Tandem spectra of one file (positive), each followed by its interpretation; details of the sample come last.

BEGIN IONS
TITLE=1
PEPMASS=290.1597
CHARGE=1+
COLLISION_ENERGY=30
80.9843 19
101.0461 17
101.0595 26 C5H9O2+
127.0751 40 C7H11O2+
169.0861 100 C9H13O3+
227.1290 24
END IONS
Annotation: The ion is C13H24NO6+. It comes off at 5.2 min.

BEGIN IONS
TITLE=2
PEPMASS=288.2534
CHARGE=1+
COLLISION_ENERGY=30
88.0756 46 C4H10NO+
106.0862 100 C4H12NO2+
155.1020 13
227.2012 19 C14H27O2+
250.0286 14
288.2511 23 C16H34NO3+ precursor
END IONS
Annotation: [M+H]+ of C16H33NO3: Lauryl diethanolamide, CCCCCCCCCCCC(=O)N(CCO)CCO, or an isomer much like it. It comes off at 5.3 min.
Candidates for C16H33NO3 [M+H]+, with the chance of each: Lauryl diethanolamide, CCCCCCCCCCCC(=O)N(CCO)CCO 16% | something else 84%

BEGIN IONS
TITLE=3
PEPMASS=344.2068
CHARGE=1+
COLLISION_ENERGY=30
66.0244 28
88.1121 100 C5H14N+
115.0979 23
177.9838 23
290.2089 25
END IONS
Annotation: The ion is C17H30NO6+. Another ion of the same compound would help confirm this. It comes off at 5.2 min.

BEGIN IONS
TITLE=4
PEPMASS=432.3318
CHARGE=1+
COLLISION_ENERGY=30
59.0602 26
88.1123 100
97.0646 19 C6H9O+
102.1275 16
120.0313 17
159.0650 85 C7H11O4+
318.8404 20
355.2849 77
END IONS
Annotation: The ion is C23H46NO6+. It comes off at 5.4 min.

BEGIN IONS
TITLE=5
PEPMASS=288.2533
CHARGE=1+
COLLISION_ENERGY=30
88.0756 48 C4H10NO+
106.0860 100 C4H12NO2+
123.0806 18 C8H11O+
137.0005 16
227.1997 17 C14H27O2+
END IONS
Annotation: [M+H]+ of C16H33NO3: Lauryl diethanolamide, CCCCCCCCCCCC(=O)N(CCO)CCO, or an isomer much like it. Class: Fatty Acyls. It comes off at 5.4 min.
Candidates for C16H33NO3 [M+H]+, with the chance of each: Lauryl diethanolamide, CCCCCCCCCCCC(=O)N(CCO)CCO 16% | something else 84%

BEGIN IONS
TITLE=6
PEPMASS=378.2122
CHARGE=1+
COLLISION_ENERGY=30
55.0542 24 C4H7+
57.0334 43 C3H5O+
59.0491 31 C3H7O+
59.0602 27
71.0491 33 C4H7O+
74.0963 40
85.0647 24 C5H9O+
88.1120 33
97.0646 98 C6H9O+
99.0438 100 C5H7O2+
101.0595 41 C5H9O2+
111.0803 30 C7H11O+
113.0595 46 C6H9O2+
115.0750 34 C6H11O2+
123.0801 35 C8H11O+
131.0701 28 C6H11O3+
141.0910 24 C8H13O2+
265.1406 23
END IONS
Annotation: The ion is C17H32NO8+. It comes off at 5.2 min.

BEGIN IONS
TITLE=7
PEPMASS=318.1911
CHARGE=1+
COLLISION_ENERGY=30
97.0649 100 C6H9O+
99.0439 97 C5H7O2+
101.0599 65 C5H9O2+
113.0591 43 C6H9O2+
115.0755 65 C6H11O2+
137.9521 32
END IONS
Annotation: C15H28NO6+; most likely C15H24O6 as [M+NH4]+. No structure assigned. It comes off at 5.2 min.

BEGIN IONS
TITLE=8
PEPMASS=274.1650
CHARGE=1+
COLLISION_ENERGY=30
176.1898 50
183.1014 61 C10H15O3+
193.1228 100 C12H17O2+
210.1474 56
221.1178 83 C13H17O3+
239.1299 70
END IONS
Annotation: C13H24NO5+; most likely C13H20O5 as [M+NH4]+. No structure assigned. It comes off at 5.3 min.

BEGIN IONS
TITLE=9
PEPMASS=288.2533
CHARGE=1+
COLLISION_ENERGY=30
88.0756 52 C4H10NO+
93.9692 13
106.0858 100 C4H12NO2+
227.2010 24 C14H27O2+
240.9216 14
276.0937 13
288.2570 26
END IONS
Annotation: [M+H]+ of C16H33NO3: Lauryl diethanolamide, CCCCCCCCCCCC(=O)N(CCO)CCO, or an isomer much like it. Class: Fatty Acyls. It comes off at 5.2 min.
Candidates for C16H33NO3 [M+H]+, with the chance of each: Lauryl diethanolamide, CCCCCCCCCCCC(=O)N(CCO)CCO 16% | something else 84%

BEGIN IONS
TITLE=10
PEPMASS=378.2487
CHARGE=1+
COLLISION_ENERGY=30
57.0335 70 C3H5O+
97.0649 100 C6H9O+
99.0441 70 C5H7O2+
101.0597 51 C5H9O2+
115.0753 63 C6H11O2+
END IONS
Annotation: The ion is C18H36NO7+. It comes off at 5.2 min.

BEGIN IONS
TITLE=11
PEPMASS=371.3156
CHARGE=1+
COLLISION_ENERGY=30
71.0855 15 C5H11+
88.1123 8
101.0597 26 C5H9O2+
109.1362 10
111.0440 31 C6H7O2+
129.0544 100 C6H9O3+
147.0657 20 C6H11O4+
186.2281 8
242.0164 7
END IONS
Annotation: Tentative: Di(2-ethylhexyl) adipate (C22H42O4, [M+H]+), CCCCC(CC)COC(=O)CCCCC(=O)OCC(CC)CCCC, or a close isomer. It comes off at 5.1 min.

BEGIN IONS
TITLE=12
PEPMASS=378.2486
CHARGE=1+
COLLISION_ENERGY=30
74.0960 29
97.0646 100 C6H9O+
99.0434 58 C5H7O2+
101.0598 44 C5H9O2+
113.0593 55 C6H9O2+
115.0755 54 C6H11O2+
END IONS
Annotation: The ion is C18H36NO7+. It comes off at 5.4 min.

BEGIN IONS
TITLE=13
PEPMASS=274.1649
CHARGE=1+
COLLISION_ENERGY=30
101.0591 52 C5H9O2+
193.1223 87 C12H17O2+
221.1179 71 C13H17O3+
239.1284 100 C13H19O4+
END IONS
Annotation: The ion is C13H24NO5+. It comes off at 5.2 min.

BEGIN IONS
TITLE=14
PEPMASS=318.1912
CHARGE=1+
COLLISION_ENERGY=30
97.0651 66 C6H9O+
99.0442 100 C5H7O2+
101.0600 57 C5H9O2+
113.0595 45 C6H9O2+
115.0752 55 C6H11O2+
141.0912 49 C8H13O2+
169.0850 37 C9H13O3+
245.8035 42
308.0287 39
END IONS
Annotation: Ion formula probably C15H28NO6+. It comes off at 5.3 min.

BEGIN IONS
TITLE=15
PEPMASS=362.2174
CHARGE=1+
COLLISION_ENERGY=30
85.0646 50 C5H9O+
88.1122 60
97.0645 98 C6H9O+
99.0438 100 C5H7O2+
113.0597 74 C6H9O2+
END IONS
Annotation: Ion formula probably C17H32NO7+. It comes off at 5.3 min.

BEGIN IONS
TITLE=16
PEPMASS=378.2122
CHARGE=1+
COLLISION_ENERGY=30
55.0542 28 C4H7+
57.0334 47 C3H5O+
59.0491 31 C3H7O+
59.0603 25
71.0490 28 C4H7O+
74.0963 41
85.0647 27 C5H9O+
88.1120 44
95.0854 24 C7H11+
97.0646 94 C6H9O+
99.0439 100 C5H7O2+
101.0596 49 C5H9O2+
111.0803 34 C7H11O+
113.0597 46 C6H9O2+
115.0753 37 C6H11O2+
123.0803 40 C8H11O+
131.0702 30 C6H11O3+
141.0907 24 C8H13O2+
END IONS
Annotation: The ion is C17H32NO8+. It comes off at 5.1 min.

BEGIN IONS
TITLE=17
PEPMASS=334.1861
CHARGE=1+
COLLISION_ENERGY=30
73.0652 31 C4H9O+
97.0648 100 C6H9O+
101.0596 59 C5H9O2+
113.0597 68 C6H9O2+
115.0747 31 C6H11O2+
169.0876 28 C12H11N+•
188.0288 28
END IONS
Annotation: The ion is C15H28NO7+. It comes off at 5.3 min.

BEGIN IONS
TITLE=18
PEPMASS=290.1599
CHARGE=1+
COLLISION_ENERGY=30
87.1033 21
127.0755 30 C7H11O2+
167.8399 21
169.0863 100 C9H13O3+
227.1280 25 C12H19O4+
247.8446 20
279.2860 21
END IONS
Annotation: The ion is C13H24NO6+. It comes off at 5.1 min.

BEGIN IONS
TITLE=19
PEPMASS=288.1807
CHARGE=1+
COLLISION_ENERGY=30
88.0757 57 C4H10NO+
106.0859 100 C4H12NO2+
113.0601 17 C6H9O2+
137.9430 16
END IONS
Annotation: The ion is C14H26NO5+. It comes off at 5.2 min.

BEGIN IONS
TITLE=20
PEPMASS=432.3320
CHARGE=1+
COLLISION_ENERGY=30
88.1118 100
95.0855 18 C7H11+
159.0655 81 C7H11O4+
355.2843 46 C21H39O4+
398.2727 22
415.0438 19
END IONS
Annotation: The ion is C23H46NO6+. It comes off at 5.3 min.

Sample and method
Organism or sample type: Caenorhabditis elegans
MS platform: Thermo Orbitrap ID-X Tribrid
Study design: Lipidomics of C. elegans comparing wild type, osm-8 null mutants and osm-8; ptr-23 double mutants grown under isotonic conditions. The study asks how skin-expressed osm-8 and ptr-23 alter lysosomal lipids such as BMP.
This injection: time: day 1 adult; method: positive mode lipidomics, C18; material: whole worms (day 1 adults); genotype: osm-8(dr170) mutant; medium: NGM plates with OP50, 51 mM NaCl
Study: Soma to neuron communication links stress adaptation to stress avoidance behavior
